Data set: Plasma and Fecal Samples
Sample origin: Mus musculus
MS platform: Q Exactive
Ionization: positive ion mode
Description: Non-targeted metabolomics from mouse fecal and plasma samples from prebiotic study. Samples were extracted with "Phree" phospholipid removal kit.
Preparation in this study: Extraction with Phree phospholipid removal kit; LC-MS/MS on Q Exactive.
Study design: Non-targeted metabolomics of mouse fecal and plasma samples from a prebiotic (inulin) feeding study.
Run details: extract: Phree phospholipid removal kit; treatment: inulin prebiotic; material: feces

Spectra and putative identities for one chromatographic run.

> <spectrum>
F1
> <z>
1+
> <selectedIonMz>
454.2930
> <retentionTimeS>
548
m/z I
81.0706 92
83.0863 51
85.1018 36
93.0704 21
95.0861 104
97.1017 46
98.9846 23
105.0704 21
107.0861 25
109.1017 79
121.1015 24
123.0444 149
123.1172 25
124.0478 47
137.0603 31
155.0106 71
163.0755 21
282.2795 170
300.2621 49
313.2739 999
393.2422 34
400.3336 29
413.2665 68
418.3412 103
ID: lysophosphatidylethanolamine; LPE 16:0; C21H44NO7P; [M+H]+.
Peak formulas, by exact mass: 81.0706 C6H9+; 83.0863 C6H11+; 95.0861 C7H11+; 97.1017 C7H13+; 109.1017 C8H13+; 123.0444 C7H7O2+; 155.0106 C3H8O5P+; 282.2795 C18H36NO+; 313.2739 C19H37O3+; 413.2665 C19H42O7P+ (loss of C2H3N)

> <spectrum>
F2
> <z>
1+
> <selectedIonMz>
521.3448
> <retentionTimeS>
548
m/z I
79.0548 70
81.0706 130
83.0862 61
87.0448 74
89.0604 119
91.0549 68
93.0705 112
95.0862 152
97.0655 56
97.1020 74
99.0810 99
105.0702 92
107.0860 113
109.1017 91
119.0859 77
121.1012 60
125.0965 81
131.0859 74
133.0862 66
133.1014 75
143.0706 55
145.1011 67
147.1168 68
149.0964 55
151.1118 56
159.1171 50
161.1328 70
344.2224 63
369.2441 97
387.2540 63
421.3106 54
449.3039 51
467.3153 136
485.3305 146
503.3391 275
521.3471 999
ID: Composition C30H49O7+; not identified further. Estimated probability 1.00.
Peak formulas, by exact mass: 79.0548 C6H7+; 81.0706 C6H9+; 83.0862 C6H11+; 87.0448 C4H7O2+; 91.0549 C7H7+; 93.0705 C7H9+; 95.0862 C7H11+; 97.0655 C6H9O+; 97.1020 C7H13+; 99.0810 C6H11O+; 105.0702 C8H9+; 107.0860 C8H11+; 109.1017 C8H13+; 119.0859 C9H11+; 125.0965 C8H13O+; 131.0859 C10H11+; 133.1014 C10H13+; 143.0706 C7H11O3+; 145.1011 C11H13+; 147.1168 C11H15+; 149.0964 C10H13O+; 151.1118 C10H15O+; 159.1171 C12H15+; 161.1328 C12H17+; 387.2540 C24H35O4+; 421.3106 C29H41O2+; 449.3039 C30H41O3+ (loss of H8O4); 467.3153 C30H43O4+ (loss of 3 H2O); 503.3391 C30H47O6+ (loss of H2O); 521.3471 C30H49O7+ (precursor)

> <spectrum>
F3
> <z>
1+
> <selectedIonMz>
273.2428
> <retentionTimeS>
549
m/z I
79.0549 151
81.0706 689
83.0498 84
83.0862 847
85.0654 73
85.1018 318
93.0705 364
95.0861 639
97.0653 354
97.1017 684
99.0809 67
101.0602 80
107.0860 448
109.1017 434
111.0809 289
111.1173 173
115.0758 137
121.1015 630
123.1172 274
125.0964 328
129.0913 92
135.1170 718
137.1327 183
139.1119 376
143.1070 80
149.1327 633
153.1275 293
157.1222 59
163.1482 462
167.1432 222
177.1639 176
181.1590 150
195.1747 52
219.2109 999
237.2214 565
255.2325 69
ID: Ion C16H33O3+, likely [M+H]+ of C16H32O3; structure open. Likely class: Fatty Acyls. Estimated probability 0.98.
Peak formulas, by exact mass: 79.0549 C6H7+; 81.0706 C6H9+; 83.0498 C5H7O+; 83.0862 C6H11+; 85.0654 C5H9O+; 85.1018 C6H13+; 93.0705 C7H9+; 95.0861 C7H11+; 97.0653 C6H9O+; 97.1017 C7H13+; 99.0809 C6H11O+; 101.0602 C5H9O2+; 107.0860 C8H11+; 109.1017 C8H13+; 111.0809 C7H11O+; 111.1173 C8H15+; 115.0758 C6H11O2+; 123.1172 C9H15+; 125.0964 C8H13O+; 129.0913 C7H13O2+; 135.1170 C10H15+; 137.1327 C10H17+; 139.1119 C9H15O+; 143.1070 C8H15O2+; 149.1327 C11H17+; 157.1222 C9H17O2+; 177.1639 C13H21+ (loss of C3H12O3); 195.1747 C13H23O+ (loss of C3H10O2); 219.2109 C16H27+ (loss of 3 H2O); 237.2214 C16H29O+ (loss of 2 H2O); 255.2325 C16H31O2+ (loss of H2O)
Chance of each structure for C16H32O3 [M+H]+: 16-hydroxypalmitic acid, O=C(O)CCCCCCCCCCCCCCCO 15%; none of these 85%

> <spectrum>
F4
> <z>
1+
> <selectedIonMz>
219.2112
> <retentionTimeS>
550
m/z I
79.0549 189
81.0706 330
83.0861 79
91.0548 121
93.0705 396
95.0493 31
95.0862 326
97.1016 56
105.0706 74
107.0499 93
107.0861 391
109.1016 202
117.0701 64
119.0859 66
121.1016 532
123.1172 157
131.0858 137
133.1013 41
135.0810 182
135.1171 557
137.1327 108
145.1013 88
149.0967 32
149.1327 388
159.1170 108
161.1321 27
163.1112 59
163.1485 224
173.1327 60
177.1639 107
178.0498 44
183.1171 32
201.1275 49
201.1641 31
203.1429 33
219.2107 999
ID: Composition C16H27+; not identified further. Estimated probability 1.00.
Peak formulas, by exact mass: 79.0549 C6H7+; 81.0706 C6H9+; 83.0861 C6H11+; 91.0548 C7H7+; 93.0705 C7H9+; 95.0862 C7H11+; 97.1016 C7H13+; 105.0706 C8H9+; 107.0861 C8H11+; 109.1016 C8H13+; 119.0859 C9H11+; 123.1172 C9H15+ (loss of C7H12); 133.1013 C10H13+ (loss of C6H14); 135.1171 C10H15+ (loss of C6H12); 137.1327 C10H17+ (loss of C6H10); 149.1327 C11H17+ (loss of C5H10); 161.1321 C12H17+ (loss of C4H10); 163.1485 C12H19+ (loss of C4H8); 177.1639 C13H21+ (loss of C3H6); 219.2107 C16H27+ (precursor)

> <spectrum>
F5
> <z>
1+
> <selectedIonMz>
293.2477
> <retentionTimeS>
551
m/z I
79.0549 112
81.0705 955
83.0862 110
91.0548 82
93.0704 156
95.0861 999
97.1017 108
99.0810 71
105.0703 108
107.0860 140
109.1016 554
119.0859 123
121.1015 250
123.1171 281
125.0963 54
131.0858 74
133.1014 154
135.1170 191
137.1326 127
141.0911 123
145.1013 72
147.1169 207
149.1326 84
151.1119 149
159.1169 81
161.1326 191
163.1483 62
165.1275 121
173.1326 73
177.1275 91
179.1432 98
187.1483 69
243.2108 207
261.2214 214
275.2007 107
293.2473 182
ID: Ion C19H33O2+, likely [M+H]+ of C19H32O2; structure open. Estimated probability 0.93.
Peak formulas, by exact mass: 79.0549 C6H7+; 81.0705 C6H9+; 83.0862 C6H11+; 91.0548 C7H7+; 93.0704 C7H9+; 95.0861 C7H11+; 97.1017 C7H13+; 99.0810 C6H11O+; 105.0703 C8H9+; 107.0860 C8H11+; 109.1016 C8H13+; 119.0859 C9H11+; 123.1171 C9H15+; 125.0963 C8H13O+; 131.0858 C10H11+; 133.1014 C10H13+; 135.1170 C10H15+; 137.1326 C10H17+; 141.0911 C8H13O2+; 145.1013 C11H13+; 147.1169 C11H15+; 149.1326 C11H17+; 151.1119 C10H15O+; 159.1169 C12H15+; 161.1326 C12H17+; 163.1483 C12H19+; 165.1275 C11H17O+; 177.1275 C12H17O+; 179.1432 C12H19O+; 243.2108 C18H27+ (loss of CH6O2); 261.2214 C18H29O+ (loss of CH4O); 293.2473 C19H33O2+ (precursor)

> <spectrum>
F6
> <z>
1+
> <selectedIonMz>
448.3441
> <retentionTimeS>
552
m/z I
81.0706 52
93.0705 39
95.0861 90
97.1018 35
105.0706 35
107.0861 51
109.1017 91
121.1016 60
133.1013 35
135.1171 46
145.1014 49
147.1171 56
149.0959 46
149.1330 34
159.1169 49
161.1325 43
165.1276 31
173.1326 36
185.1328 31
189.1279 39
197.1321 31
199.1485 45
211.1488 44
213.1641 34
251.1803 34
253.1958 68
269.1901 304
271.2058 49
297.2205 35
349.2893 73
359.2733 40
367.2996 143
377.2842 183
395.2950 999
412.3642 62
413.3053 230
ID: Ion C27H46NO4+, likely [M+NH4]+ of C27H42O4; structure open. Likely class: Steroids and steroid derivatives. Estimated probability 0.96.
Peak formulas, by exact mass: 81.0706 C6H9+; 95.0861 C7H11+; 107.0861 C8H11+; 109.1017 C8H13+; 135.1171 C10H15+; 145.1014 C11H13+; 147.1171 C11H15+; 149.0959 C10H13O+; 159.1169 C12H15+; 161.1325 C12H17+; 199.1485 C15H19+; 211.1488 C16H19+; 271.2058 C19H27O+; 349.2893 C26H37+ (loss of CH9NO4); 367.2996 C26H39O+ (loss of CH7NO3); 377.2842 C27H37O+ (loss of H9NO3); 395.2950 C27H39O2+ (loss of 2 H2O + NH3); 413.3053 C27H41O3+ (loss of H2O + NH3)

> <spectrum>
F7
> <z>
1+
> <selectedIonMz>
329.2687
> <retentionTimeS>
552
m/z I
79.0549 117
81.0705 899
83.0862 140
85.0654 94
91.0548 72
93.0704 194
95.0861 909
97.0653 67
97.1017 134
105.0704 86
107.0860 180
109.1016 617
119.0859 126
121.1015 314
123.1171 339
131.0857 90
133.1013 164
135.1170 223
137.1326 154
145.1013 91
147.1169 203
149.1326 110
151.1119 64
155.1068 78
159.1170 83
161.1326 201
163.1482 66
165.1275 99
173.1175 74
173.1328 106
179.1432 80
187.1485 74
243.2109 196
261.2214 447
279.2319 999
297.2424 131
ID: Ion C19H37O4+, likely [M+H]+ of C19H36O4; structure open. Estimated probability 0.85.
Peak formulas, by exact mass: 79.0549 C6H7+; 81.0705 C6H9+; 83.0862 C6H11+; 85.0654 C5H9O+; 91.0548 C7H7+; 93.0704 C7H9+; 95.0861 C7H11+; 97.0653 C6H9O+; 97.1017 C7H13+; 105.0704 C8H9+; 107.0860 C8H11+; 109.1016 C8H13+; 119.0859 C9H11+; 123.1171 C9H15+; 131.0857 C10H11+; 133.1013 C10H13+; 135.1170 C10H15+; 137.1326 C10H17+; 145.1013 C11H13+; 147.1169 C11H15+; 149.1326 C11H17+; 151.1119 C10H15O+; 155.1068 C9H15O2+; 159.1170 C12H15+; 161.1326 C12H17+; 163.1482 C12H19+; 165.1275 C11H17O+; 173.1175 C9H17O3+; 173.1328 C13H17+; 179.1432 C12H19O+; 243.2109 C18H27+ (loss of CH10O4); 261.2214 C18H29O+ (loss of CH8O3); 279.2319 C18H31O2+ (loss of CH6O2); 297.2424 C18H33O3+ (loss of CH4O)

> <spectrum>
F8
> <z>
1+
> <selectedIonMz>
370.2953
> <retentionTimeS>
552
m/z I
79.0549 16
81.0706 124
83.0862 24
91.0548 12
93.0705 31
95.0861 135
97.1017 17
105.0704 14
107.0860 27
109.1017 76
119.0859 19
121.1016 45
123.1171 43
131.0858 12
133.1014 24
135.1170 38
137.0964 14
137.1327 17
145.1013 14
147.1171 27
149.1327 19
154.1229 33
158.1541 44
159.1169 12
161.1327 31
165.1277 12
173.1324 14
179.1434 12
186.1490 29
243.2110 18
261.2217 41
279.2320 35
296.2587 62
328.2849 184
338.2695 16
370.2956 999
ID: Composition C21H40NO4+; not identified further. Estimated probability 0.98.
Peak formulas, by exact mass: 79.0549 C6H7+; 81.0706 C6H9+; 83.0862 C6H11+; 91.0548 C7H7+; 93.0705 C7H9+; 95.0861 C7H11+; 97.1017 C7H13+; 105.0704 C8H9+; 107.0860 C8H11+; 109.1017 C8H13+; 119.0859 C9H11+; 123.1171 C9H15+; 131.0858 C10H11+; 133.1014 C10H13+; 135.1170 C10H15+; 137.0964 C9H13O+; 137.1327 C10H17+; 145.1013 C11H13+; 147.1171 C11H15+; 149.1327 C11H17+; 154.1229 C9H16NO+; 158.1541 C9H20NO+; 159.1169 C12H15+; 161.1327 C12H17+; 165.1277 C11H17O+; 173.1324 C13H17+; 179.1434 C12H19O+; 186.1490 C10H20NO2+; 243.2110 C18H27+; 261.2217 C18H29O+; 279.2320 C18H31O2+ (loss of C3H9NO2); 296.2587 C18H34NO2+ (loss of C3H6O2); 328.2849 C19H38NO3+ (loss of C2H2O); 338.2695 C20H36NO3+ (loss of CH4O); 370.2956 C21H40NO4+ (precursor)

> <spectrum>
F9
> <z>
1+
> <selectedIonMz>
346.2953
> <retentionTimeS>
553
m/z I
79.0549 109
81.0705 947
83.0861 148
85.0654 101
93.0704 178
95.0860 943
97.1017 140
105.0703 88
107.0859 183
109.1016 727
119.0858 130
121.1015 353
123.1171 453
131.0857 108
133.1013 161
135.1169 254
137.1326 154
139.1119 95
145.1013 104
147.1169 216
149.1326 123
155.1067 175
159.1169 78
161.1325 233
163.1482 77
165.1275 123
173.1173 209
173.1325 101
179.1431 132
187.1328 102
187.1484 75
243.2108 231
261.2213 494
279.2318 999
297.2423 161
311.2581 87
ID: Ion C19H40NO4+, likely [M+NH4]+ of C19H36O4; structure open. Estimated probability 0.92.
Peak formulas, by exact mass: 79.0549 C6H7+; 81.0705 C6H9+; 83.0861 C6H11+; 85.0654 C5H9O+; 93.0704 C7H9+; 95.0860 C7H11+; 97.1017 C7H13+; 105.0703 C8H9+; 107.0859 C8H11+; 109.1016 C8H13+; 119.0858 C9H11+; 123.1171 C9H15+; 131.0857 C10H11+; 133.1013 C10H13+; 135.1169 C10H15+; 137.1326 C10H17+; 139.1119 C9H15O+; 145.1013 C11H13+; 147.1169 C11H15+; 149.1326 C11H17+; 155.1067 C9H15O2+; 159.1169 C12H15+; 161.1325 C12H17+; 163.1482 C12H19+; 165.1275 C11H17O+; 173.1173 C9H17O3+; 173.1325 C13H17+; 179.1431 C12H19O+; 187.1328 C10H19O3+; 187.1484 C14H19+; 243.2108 C18H27+; 261.2213 C18H29O+ (loss of CH11NO3); 279.2318 C18H31O2+ (loss of CH9NO2); 297.2423 C18H33O3+ (loss of CH7NO); 311.2581 C19H35O3+ (loss of H2O + NH3)

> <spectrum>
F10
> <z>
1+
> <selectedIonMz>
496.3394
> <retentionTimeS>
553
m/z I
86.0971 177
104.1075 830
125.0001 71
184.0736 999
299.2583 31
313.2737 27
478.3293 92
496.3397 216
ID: LPC 16:0, C24H50NO7P, [M+H]+; lysophosphatidylcholine by its class-specific fragments. The spectrum gives chain length, not branching or attachment site.
Peak formulas, by exact mass: 86.0971 C5H12N+; 104.1075 C5H14NO+; 125.0001 C2H6O4P+; 184.0736 C5H15NO4P+; 478.3293 C24H49NO6P+ (loss of H2O); 496.3397 C24H51NO7P+ (precursor)

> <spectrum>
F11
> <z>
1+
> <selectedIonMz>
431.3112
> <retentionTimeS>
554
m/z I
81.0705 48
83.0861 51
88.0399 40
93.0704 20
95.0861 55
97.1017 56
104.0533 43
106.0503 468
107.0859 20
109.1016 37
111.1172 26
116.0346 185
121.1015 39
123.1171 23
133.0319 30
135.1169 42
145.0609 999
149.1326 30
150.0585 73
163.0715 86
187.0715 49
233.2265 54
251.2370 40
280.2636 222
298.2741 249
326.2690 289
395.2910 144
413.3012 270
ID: Ion C22H43N2O6+, likely [M+H]+ of C22H42N2O6; structure open. Likely class: Carboxylic acids and derivatives. Estimated probability 0.98.
Peak formulas, by exact mass: 81.0705 C6H9+; 83.0861 C6H11+; 95.0861 C7H11+; 97.1017 C7H13+; 106.0503 C3H8NO3+; 116.0346 C4H6NO3+; 135.1169 C10H15+; 145.0609 C5H9N2O3+; 163.0715 C5H11N2O4+; 187.0715 C7H11N2O4+; 233.2265 C17H29+; 251.2370 C17H31O+; 280.2636 C18H34NO+; 298.2741 C18H36NO2+; 326.2690 C19H36NO3+; 395.2910 C22H39N2O4+ (loss of 2 H2O); 413.3012 C22H41N2O5+ (loss of H2O)
Chance of each structure for C22H42N2O6 [M+H]+: N-3-hydroxy-13-methyl-hexadecanoyl glycyl-serine, CC(C)CCCCCCCCCCCC(O)CC(=O)NCC(=O)NC(CO)C(=O)O 30%; CCCCCCCCCCCCCCC(O)CC(=O)NCC(=O)NC(CO)C(=O)O (in silico) 3%; CCCC(C)CCCCCCCCCC(O)CC(=O)NCC(=O)NC(CO)C(=O)O 3%; none of these 64%

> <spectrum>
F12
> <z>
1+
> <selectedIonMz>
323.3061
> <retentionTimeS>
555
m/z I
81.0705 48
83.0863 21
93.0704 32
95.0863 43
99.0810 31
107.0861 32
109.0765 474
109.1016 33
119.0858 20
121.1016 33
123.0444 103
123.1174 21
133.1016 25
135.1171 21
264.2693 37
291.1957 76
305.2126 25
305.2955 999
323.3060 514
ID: Composition C20H39N2O+; not identified further. Estimated probability 0.99.
Peak formulas, by exact mass: 81.0705 C6H9+; 95.0863 C7H11+; 109.0765 C6H9N2+; 305.2955 C20H37N2+ (loss of H2O); 323.3060 C20H39N2O+ (precursor)

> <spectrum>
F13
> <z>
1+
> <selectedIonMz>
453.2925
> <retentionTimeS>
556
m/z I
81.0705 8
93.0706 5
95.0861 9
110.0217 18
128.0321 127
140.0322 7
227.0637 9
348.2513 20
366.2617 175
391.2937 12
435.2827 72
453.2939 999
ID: Ion C22H42N2NaO6+, likely [M+Na]+ of C22H42N2O6; structure open. Estimated probability 1.00.
Peak formulas, by exact mass: 81.0705 C6H9+; 95.0861 C7H11+; 110.0217 C3H5NNaO2+; 128.0321 C3H7NNaO3+; 227.0637 C7H12N2NaO5+; 348.2513 C19H35NNaO3+; 366.2617 C19H37NNaO4+ (loss of C3H5NO2); 391.2937 C21H40N2NaO3+ (loss of CH2O3); 435.2827 C22H40N2NaO5+ (loss of H2O); 453.2939 C22H42N2NaO6+ (precursor)
Chance of each structure for C22H42N2O6 [M+Na]+: N-3-hydroxy-13-methyl-hexadecanoyl glycyl-serine, CC(C)CCCCCCCCCCCC(O)CC(=O)NCC(=O)NC(CO)C(=O)O 44%; CCCCCCCCCCCCCCC(O)CC(=O)NCC(=O)NC(CO)C(=O)O (in silico) 5%; none of these 51%

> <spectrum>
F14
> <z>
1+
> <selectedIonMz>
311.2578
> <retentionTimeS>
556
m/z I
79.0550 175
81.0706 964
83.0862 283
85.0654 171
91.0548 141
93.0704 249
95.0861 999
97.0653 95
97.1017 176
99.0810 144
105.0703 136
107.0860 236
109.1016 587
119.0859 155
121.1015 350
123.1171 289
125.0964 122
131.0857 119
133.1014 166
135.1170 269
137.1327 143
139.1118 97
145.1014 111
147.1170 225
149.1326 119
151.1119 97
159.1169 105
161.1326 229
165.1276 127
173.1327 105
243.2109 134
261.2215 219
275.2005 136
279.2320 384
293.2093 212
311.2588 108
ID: Composition C19H35O3+; not identified further. Estimated probability 1.00.
Peak formulas, by exact mass: 79.0550 C6H7+; 81.0706 C6H9+; 83.0862 C6H11+; 85.0654 C5H9O+; 91.0548 C7H7+; 93.0704 C7H9+; 95.0861 C7H11+; 97.0653 C6H9O+; 97.1017 C7H13+; 99.0810 C6H11O+; 105.0703 C8H9+; 107.0860 C8H11+; 109.1016 C8H13+; 119.0859 C9H11+; 123.1171 C9H15+; 125.0964 C8H13O+; 131.0857 C10H11+; 133.1014 C10H13+; 135.1170 C10H15+; 137.1327 C10H17+; 139.1118 C9H15O+; 145.1014 C11H13+; 147.1170 C11H15+; 149.1326 C11H17+; 151.1119 C10H15O+; 159.1169 C12H15+; 161.1326 C12H17+; 165.1276 C11H17O+; 243.2109 C18H27+ (loss of CH8O3); 261.2215 C18H29O+ (loss of CH6O2); 279.2320 C18H31O2+ (loss of CH4O); 311.2588 C19H35O3+ (precursor)

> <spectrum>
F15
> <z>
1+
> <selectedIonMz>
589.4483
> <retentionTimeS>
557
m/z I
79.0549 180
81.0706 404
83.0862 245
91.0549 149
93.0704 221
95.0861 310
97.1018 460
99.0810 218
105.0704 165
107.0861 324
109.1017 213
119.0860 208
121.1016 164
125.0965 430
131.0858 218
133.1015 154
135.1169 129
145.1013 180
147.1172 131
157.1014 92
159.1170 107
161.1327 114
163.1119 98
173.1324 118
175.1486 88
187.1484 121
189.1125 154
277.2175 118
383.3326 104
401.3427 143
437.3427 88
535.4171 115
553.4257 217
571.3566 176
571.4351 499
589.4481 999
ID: The ion is best explained as C36H61O6+.
Peak formulas, by exact mass: 79.0549 C6H7+; 81.0706 C6H9+; 83.0862 C6H11+; 91.0549 C7H7+; 93.0704 C7H9+; 95.0861 C7H11+; 97.1018 C7H13+; 99.0810 C6H11O+; 105.0704 C8H9+; 107.0861 C8H11+; 109.1017 C8H13+; 119.0860 C9H11+; 125.0965 C8H13O+; 131.0858 C10H11+; 133.1015 C10H13+; 135.1169 C10H15+; 145.1013 C11H13+; 147.1172 C11H15+; 157.1014 C12H13+; 159.1170 C12H15+; 161.1327 C12H17+; 163.1119 C11H15O+; 173.1324 C13H17+; 175.1486 C13H19+; 187.1484 C14H19+; 189.1125 C9H17O4+; 277.2175 C18H29O2+; 383.3326 C27H43O+; 401.3427 C27H45O2+; 535.4171 C36H55O3+ (loss of 3 H2O); 553.4257 C36H57O4+ (loss of 2 H2O); 571.4351 C36H59O5+ (loss of H2O); 589.4481 C36H61O6+ (precursor)

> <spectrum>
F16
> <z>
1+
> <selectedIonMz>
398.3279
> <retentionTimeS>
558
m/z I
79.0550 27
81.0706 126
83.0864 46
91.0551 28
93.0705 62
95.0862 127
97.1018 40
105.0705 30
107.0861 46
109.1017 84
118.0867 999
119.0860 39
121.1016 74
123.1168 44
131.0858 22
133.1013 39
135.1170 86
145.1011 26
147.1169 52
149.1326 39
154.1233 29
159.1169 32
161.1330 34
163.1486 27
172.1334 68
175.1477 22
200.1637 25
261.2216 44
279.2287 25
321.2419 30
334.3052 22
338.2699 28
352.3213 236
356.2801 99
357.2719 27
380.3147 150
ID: Composition C23H44NO4+; not identified further. Estimated probability 1.00.
Peak formulas, by exact mass: 81.0706 C6H9+; 83.0864 C6H11+; 93.0705 C7H9+; 95.0862 C7H11+; 97.1018 C7H13+; 107.0861 C8H11+; 109.1017 C8H13+; 118.0867 C5H12NO2+; 123.1168 C9H15+; 135.1170 C10H15+; 147.1169 C11H15+; 172.1334 C9H18NO2+; 352.3213 C22H42NO2+ (loss of CH2O2); 356.2801 C20H38NO4+ (loss of C3H6)

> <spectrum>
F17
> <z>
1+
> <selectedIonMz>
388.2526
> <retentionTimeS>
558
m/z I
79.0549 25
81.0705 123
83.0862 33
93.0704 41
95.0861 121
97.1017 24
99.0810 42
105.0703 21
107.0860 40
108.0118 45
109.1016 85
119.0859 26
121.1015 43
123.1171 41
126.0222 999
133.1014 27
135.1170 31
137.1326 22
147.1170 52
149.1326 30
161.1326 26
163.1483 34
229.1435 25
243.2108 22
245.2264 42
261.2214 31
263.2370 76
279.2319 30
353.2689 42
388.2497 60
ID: Lipid FA 18:2 amide of taurine (C20H37NO4S, [M+H]+), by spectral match.
Peak formulas, by exact mass: 79.0549 C6H7+; 81.0705 C6H9+; 83.0862 C6H11+; 93.0704 C7H9+; 95.0861 C7H11+; 97.1017 C7H13+; 105.0703 C8H9+; 107.0860 C8H11+; 108.0118 C2H6NO2S+; 109.1016 C8H13+; 119.0859 C9H11+; 123.1171 C9H15+; 126.0222 C2H8NO3S+; 133.1014 C10H13+; 135.1170 C10H15+; 137.1326 C10H17+; 147.1170 C11H15+; 149.1326 C11H17+; 161.1326 C12H17+; 163.1483 C12H19+; 245.2264 C18H29+; 263.2370 C18H31O+; 388.2497 C20H38NO4S+ (precursor)

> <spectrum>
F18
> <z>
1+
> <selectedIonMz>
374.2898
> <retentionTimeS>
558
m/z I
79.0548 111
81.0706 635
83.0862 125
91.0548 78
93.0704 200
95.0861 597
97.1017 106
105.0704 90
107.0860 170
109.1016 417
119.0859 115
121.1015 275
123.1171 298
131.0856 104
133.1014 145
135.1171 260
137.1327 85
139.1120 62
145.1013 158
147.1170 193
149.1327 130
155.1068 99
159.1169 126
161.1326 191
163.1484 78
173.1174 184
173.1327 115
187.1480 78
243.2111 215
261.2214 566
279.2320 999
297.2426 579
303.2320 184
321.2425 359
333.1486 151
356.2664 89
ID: Ion C20H40NO5+, likely [M+NH4]+ of C20H36O5; structure open. Estimated probability 0.93.
Peak formulas, by exact mass: 79.0548 C6H7+; 81.0706 C6H9+; 83.0862 C6H11+; 91.0548 C7H7+; 93.0704 C7H9+; 95.0861 C7H11+; 97.1017 C7H13+; 105.0704 C8H9+; 107.0860 C8H11+; 109.1016 C8H13+; 119.0859 C9H11+; 123.1171 C9H15+; 131.0856 C10H11+; 133.1014 C10H13+; 135.1171 C10H15+; 137.1327 C10H17+; 139.1120 C9H15O+; 145.1013 C11H13+; 147.1170 C11H15+; 149.1327 C11H17+; 155.1068 C9H15O2+; 159.1169 C12H15+; 161.1326 C12H17+; 163.1484 C12H19+; 173.1174 C9H17O3+; 173.1327 C13H17+; 187.1480 C14H19+; 243.2111 C18H27+; 261.2214 C18H29O+; 279.2320 C18H31O2+ (loss of C2H9NO3); 297.2426 C18H33O3+ (loss of C2H7NO2); 303.2320 C20H31O2+ (loss of H9NO3); 321.2425 C20H33O3+ (loss of 2 H2O + NH3)
